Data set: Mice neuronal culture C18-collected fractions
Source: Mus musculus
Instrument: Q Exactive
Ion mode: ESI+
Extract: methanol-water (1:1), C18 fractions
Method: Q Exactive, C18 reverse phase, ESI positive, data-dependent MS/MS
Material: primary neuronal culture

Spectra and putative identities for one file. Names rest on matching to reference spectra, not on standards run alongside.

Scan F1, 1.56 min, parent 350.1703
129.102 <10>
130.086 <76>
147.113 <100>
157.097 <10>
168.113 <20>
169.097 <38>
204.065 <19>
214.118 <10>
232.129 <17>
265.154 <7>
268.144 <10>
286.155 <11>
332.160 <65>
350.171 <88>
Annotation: Composition C17H24N3O5+; not identified further. Class: Carboxylic acids and derivatives. (p = 1.00).
Peak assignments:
350.171 C17H24N3O5+ (precursor)
332.160 C17H22N3O4+ loss of H2O
286.155 C16H20N3O2+ loss of CH2O2 + H2O
268.144 C16H18N3O+ loss of CH6O4
265.154 C14H21N2O3+ loss of C3H3NO2
232.129 C9H18N3O4+
214.118 C9H16N3O3+
204.065 C11H10NO3+
169.097 C8H13N2O2+
168.113 C8H14N3O+
157.097 C7H13N2O2+
147.113 C6H15N2O2+
130.086 C6H12NO2+
129.102 C6H13N2O+

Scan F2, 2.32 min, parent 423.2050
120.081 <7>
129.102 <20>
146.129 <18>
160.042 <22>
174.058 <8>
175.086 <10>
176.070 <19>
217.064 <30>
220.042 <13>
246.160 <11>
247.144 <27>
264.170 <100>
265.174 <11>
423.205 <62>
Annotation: C20H31N4O4S+; most likely C20H30N4O4S as [M+H]+. No structure assigned. Class: Carboxylic acids and derivatives. (p = 0.92).
Peak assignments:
423.205 C20H31N4O4S+ (precursor)
264.170 C14H22N3O2+
247.144 C14H19N2O2+
246.160 C14H20N3O+
220.042 C11H10NO2S+
175.086 C10H11N2O+
174.058 C7H12NO2S+
146.129 C6H16N3O+
129.102 C6H13N2O+
120.081 C8H10N+
Ranked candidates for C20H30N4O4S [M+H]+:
CC1(C)SC(C(NC(=O)Cc2ccccc2)C(=O)NCCCCN)NC1C(=O)O (in silico) (0.19)
ampicilloyl-butylamine, CCCCNC(=O)C(NC(=O)C(N)c1ccccc1)C1NC(C(=O)O)C(C)(C)S1 (0.08)
other (0.73)

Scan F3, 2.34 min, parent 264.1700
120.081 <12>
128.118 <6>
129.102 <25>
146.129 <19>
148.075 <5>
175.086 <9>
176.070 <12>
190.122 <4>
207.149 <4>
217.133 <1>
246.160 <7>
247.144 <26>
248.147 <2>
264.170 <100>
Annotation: Composition C14H22N3O2+; not identified further. (p = 0.98).
Peak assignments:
264.170 C14H22N3O2+ (precursor)
247.144 C14H19N2O2+ loss of NH3
246.160 C14H20N3O+ loss of H2O
207.149 C12H19N2O+ loss of C2H3NO
190.122 C12H16NO+ loss of C2H6N2O
175.086 C10H11N2O+ loss of C4H11NO
148.075 C9H10NO+
146.129 C6H16N3O+
129.102 C6H13N2O+
128.118 C6H14N3+
120.081 C8H10N+

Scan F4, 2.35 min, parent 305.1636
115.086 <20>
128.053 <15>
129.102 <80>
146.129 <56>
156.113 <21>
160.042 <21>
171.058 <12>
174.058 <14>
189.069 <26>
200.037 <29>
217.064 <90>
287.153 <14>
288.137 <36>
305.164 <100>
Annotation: C12H25N4O3S+; most likely C12H24N4O3S as [M+H]+. No structure assigned. Class: Carboxylic acids and derivatives. (p = 0.97).
Peak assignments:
305.164 C12H25N4O3S+ (precursor)
288.137 C12H22N3O3S+ loss of NH3
287.153 C12H23N4O2S+ loss of H2O
189.069 C7H13N2O2S+
174.058 C7H12NO2S+
171.058 C7H11N2OS+
156.113 C7H14N3O+
146.129 C6H16N3O+
129.102 C6H13N2O+
128.053 C6H10NS+
115.086 C5H11N2O+
Ranked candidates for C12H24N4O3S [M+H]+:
CC1(C)SC(C(N)C(=O)NCCCCN)NC1C(=O)O (in silico) (0.22)
other (0.78)

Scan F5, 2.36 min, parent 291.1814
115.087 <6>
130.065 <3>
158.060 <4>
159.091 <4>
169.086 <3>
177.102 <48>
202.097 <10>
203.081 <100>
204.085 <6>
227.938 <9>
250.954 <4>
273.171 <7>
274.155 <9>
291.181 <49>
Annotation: C15H23N4O2+; most likely C15H22N4O2 as [M+H]+. No structure assigned. (p = 0.81).
Peak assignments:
291.181 C15H23N4O2+ (precursor)
274.155 C15H20N3O2+ loss of NH3
273.171 C15H21N4O+ loss of H2O
203.081 C11H11N2O2+ loss of C4H12N2
202.097 C11H12N3O+ loss of C4H11NO
177.102 C10H13N2O+
159.091 C10H11N2+
158.060 C10H8NO+
115.087 C5H11N2O+

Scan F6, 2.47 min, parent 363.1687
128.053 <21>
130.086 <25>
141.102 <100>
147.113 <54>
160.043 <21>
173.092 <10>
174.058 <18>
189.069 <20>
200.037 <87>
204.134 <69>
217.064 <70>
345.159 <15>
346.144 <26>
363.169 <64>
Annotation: C14H27N4O5S+; most likely C14H26N4O5S as [M+H]+. No structure assigned. Class: Carboxylic acids and derivatives. (p = 0.99).
Peak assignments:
363.169 C14H27N4O5S+ (precursor)
346.144 C14H24N3O5S+ loss of NH3
345.159 C14H25N4O4S+ loss of H2O
204.134 C8H18N3O3+
200.037 C8H10NO3S+
189.069 C7H13N2O2S+
174.058 C7H12NO2S+
173.092 C7H13N2O3+
147.113 C6H15N2O2+
141.102 C7H13N2O+
130.086 C6H12NO2+
128.053 C6H10NS+
Ranked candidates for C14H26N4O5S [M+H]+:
CC1(C)SC(C(N)C(=O)NCCCCC(N)C(=O)O)NC1C(=O)O (in silico) (0.21)
other (0.79)

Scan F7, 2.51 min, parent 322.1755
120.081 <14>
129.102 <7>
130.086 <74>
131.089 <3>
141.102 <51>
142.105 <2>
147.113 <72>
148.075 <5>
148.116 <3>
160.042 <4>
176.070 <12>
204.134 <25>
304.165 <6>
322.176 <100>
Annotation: Composition C16H24N3O4+; not identified further. Class: Carboxylic acids and derivatives. (p = 0.99).
Peak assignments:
322.176 C16H24N3O4+ (precursor)
304.165 C16H22N3O3+ loss of H2O
204.134 C8H18N3O3+
148.075 C9H10NO+
147.113 C6H15N2O2+
141.102 C7H13N2O+
130.086 C6H12NO2+
129.102 C6H13N2O+
120.081 C8H10N+

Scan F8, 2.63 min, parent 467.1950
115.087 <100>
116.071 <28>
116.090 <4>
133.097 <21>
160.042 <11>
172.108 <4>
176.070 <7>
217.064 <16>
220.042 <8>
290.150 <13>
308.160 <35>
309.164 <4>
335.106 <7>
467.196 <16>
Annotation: C21H31N4O6S+; most likely C21H30N4O6S as [M+H]+. No structure assigned. Class: Carboxylic acids and derivatives. (p = 0.91).
Peak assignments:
467.196 C21H31N4O6S+ (precursor)
335.106 C16H19N2O4S+
308.160 C15H22N3O4+
290.150 C15H20N3O3+
220.042 C11H10NO2S+
133.097 C5H13N2O2+
116.071 C5H10NO2+
115.087 C5H11N2O+
Ranked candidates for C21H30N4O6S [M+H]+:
CC1(C)SC(C(NC(=O)Cc2ccccc2)C(=O)NCCCC(N)C(=O)O)NC1C(=O)O (in silico) (0.22)
other (0.78)

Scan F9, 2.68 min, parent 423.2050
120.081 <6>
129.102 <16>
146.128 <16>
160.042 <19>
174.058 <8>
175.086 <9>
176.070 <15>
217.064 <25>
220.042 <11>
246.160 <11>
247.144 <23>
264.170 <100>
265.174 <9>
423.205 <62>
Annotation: C20H31N4O4S+; most likely C20H30N4O4S as [M+H]+. No structure assigned. Class: Carboxylic acids and derivatives. (p = 0.92).
Peak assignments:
423.205 C20H31N4O4S+ (precursor)
264.170 C14H22N3O2+
247.144 C14H19N2O2+
246.160 C14H20N3O+
220.042 C11H10NO2S+
175.086 C10H11N2O+
174.058 C7H12NO2S+
146.128 C6H16N3O+
129.102 C6H13N2O+
120.081 C8H10N+
Ranked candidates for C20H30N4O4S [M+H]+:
CC1(C)SC(C(NC(=O)Cc2ccccc2)C(=O)NCCCCN)NC1C(=O)O (in silico) (0.19)
ampicilloyl-butylamine, CCCCNC(=O)C(NC(=O)C(N)c1ccccc1)C1NC(C(=O)O)C(C)(C)S1 (0.08)
other (0.73)

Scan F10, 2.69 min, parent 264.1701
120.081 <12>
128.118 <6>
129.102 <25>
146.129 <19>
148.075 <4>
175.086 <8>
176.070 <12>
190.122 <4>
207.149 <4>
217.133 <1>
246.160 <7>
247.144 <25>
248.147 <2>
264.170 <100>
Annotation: Composition C14H22N3O2+; not identified further. (p = 0.98).
Peak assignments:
264.170 C14H22N3O2+ (precursor)
247.144 C14H19N2O2+ loss of NH3
246.160 C14H20N3O+ loss of H2O
217.133 C13H17N2O+ loss of CH5NO
207.149 C12H19N2O+ loss of C2H3NO
190.122 C12H16NO+ loss of C2H6N2O
175.086 C10H11N2O+ loss of C4H11NO
148.075 C9H10NO+
146.129 C6H16N3O+
129.102 C6H13N2O+
128.118 C6H14N3+
120.081 C8H10N+

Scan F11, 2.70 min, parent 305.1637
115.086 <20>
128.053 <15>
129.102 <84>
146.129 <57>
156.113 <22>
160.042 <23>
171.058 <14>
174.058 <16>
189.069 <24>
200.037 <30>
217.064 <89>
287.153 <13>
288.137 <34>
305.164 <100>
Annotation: C12H25N4O3S+; most likely C12H24N4O3S as [M+H]+. No structure assigned. Class: Carboxylic acids and derivatives. (p = 0.97).
Peak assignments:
305.164 C12H25N4O3S+ (precursor)
288.137 C12H22N3O3S+ loss of NH3
287.153 C12H23N4O2S+ loss of H2O
189.069 C7H13N2O2S+
174.058 C7H12NO2S+
171.058 C7H11N2OS+
156.113 C7H14N3O+
146.129 C6H16N3O+
129.102 C6H13N2O+
128.053 C6H10NS+
115.086 C5H11N2O+
Ranked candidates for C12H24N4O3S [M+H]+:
CC1(C)SC(C(N)C(=O)NCCCCN)NC1C(=O)O (in silico) (0.22)
other (0.78)

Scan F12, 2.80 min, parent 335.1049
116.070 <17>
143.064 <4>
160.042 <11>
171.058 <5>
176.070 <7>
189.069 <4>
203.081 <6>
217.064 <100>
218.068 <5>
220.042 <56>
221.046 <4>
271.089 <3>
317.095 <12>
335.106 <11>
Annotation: [M+H]+ of Penicillin G (C16H18N2O4S); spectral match. CC1(C)SC2C(NC(=O)Cc3ccccc3)C(=O)N2C1C(=O)O. Belongs to Organic acids and derivatives > Carboxylic acids and derivatives.
Peak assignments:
335.106 C16H19N2O4S+ (precursor)
317.095 C16H17N2O3S+ loss of H2O
271.089 C15H15N2OS+ loss of CH2O2 + H2O
220.042 C11H10NO2S+
203.081 C11H11N2O2+
171.058 C7H11N2OS+
143.064 C6H11N2S+
116.070 C5H10NO2+

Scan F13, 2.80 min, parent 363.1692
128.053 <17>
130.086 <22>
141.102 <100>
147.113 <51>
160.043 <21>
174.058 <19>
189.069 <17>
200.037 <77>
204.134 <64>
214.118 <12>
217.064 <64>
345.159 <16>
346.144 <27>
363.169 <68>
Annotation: C14H27N4O5S+; most likely C14H26N4O5S as [M+H]+. No structure assigned. Class: Carboxylic acids and derivatives. (p = 0.99).
Peak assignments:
363.169 C14H27N4O5S+ (precursor)
346.144 C14H24N3O5S+ loss of NH3
345.159 C14H25N4O4S+ loss of H2O
214.118 C9H16N3O3+
204.134 C8H18N3O3+
200.037 C8H10NO3S+
189.069 C7H13N2O2S+
174.058 C7H12NO2S+
147.113 C6H15N2O2+
141.102 C7H13N2O+
130.086 C6H12NO2+
128.053 C6H10NS+
Ranked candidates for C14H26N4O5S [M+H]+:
CC1(C)SC(C(N)C(=O)NCCCCC(N)C(=O)O)NC1C(=O)O (in silico) (0.21)
other (0.79)

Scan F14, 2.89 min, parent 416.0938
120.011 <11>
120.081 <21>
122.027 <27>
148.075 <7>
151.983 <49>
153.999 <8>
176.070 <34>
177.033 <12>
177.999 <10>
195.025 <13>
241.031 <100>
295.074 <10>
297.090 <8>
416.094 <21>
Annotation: C16H22N3O6S2+; most likely C16H21N3O6S2 as [M+H]+. No structure assigned. Class: Carboxylic acids and derivatives. (p = 0.99).
Peak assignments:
416.094 C16H22N3O6S2+ (precursor)
297.090 C13H17N2O4S+
295.074 C13H15N2O4S+
177.999 C5H8NO2S2+
153.999 C3H8NO2S2+
151.983 C3H6NO2S2+
148.075 C9H10NO+
122.027 C3H8NO2S+
120.081 C8H10N+
120.011 C3H6NO2S+
Ranked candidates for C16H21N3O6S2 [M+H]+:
NC(CSSCC(NC(=O)CNC(=O)Cc1ccccc1)C(=O)O)C(=O)O (in silico) (0.22)
other (0.78)

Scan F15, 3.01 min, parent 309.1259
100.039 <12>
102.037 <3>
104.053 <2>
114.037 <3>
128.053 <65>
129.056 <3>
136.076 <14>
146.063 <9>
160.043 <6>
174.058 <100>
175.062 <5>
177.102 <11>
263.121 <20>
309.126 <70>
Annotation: Composition C15H21N2O3S+; not identified further. Class: Carboxylic acids and derivatives. (p = 0.99).
Peak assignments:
309.126 C15H21N2O3S+ (precursor)
263.121 C14H19N2OS+ loss of CH2O2
177.102 C10H13N2O+
174.058 C7H12NO2S+
146.063 C6H12NOS+
136.076 C8H10NO+
128.053 C6H10NS+
100.039 C4H6NO2+

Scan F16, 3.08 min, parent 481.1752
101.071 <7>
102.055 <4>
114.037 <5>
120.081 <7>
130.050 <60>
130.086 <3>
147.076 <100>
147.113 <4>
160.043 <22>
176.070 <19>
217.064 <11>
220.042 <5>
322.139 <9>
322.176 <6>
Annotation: C21H29N4O7S+; most likely C21H28N4O7S as [M+H]+. No structure assigned. Class: Carboxylic acids and derivatives. (p = 0.94).
Peak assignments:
322.176 C16H24N3O4+
322.139 C15H20N3O5+
220.042 C11H10NO2S+
147.113 C6H15N2O2+
147.076 C5H11N2O3+
130.050 C5H8NO3+
120.081 C8H10N+
114.037 C5H8NS+
101.071 C4H9N2O+
Ranked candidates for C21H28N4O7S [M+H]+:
CC1(C)SC(C(NC(=O)Cc2ccccc2)C(=O)NC(CCC(N)=O)C(=O)O)NC1C(=O)O (in silico) (0.19)
other (0.81)

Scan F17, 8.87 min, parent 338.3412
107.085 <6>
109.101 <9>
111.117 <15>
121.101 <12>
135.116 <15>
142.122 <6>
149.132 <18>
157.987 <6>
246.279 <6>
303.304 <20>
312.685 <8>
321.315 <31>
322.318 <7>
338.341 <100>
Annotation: C22H44NO+; most likely C22H43NO as [M+H]+. No structure assigned. (p = 0.91).
Peak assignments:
338.341 C22H44NO+ (precursor)
321.315 C22H41O+ loss of NH3
303.304 C22H39+ loss of H2O + NH3
149.132 C11H17+
142.122 C8H16NO+
135.116 C10H15+
121.101 C9H13+
111.117 C8H15+
109.101 C8H13+
107.085 C8H11+
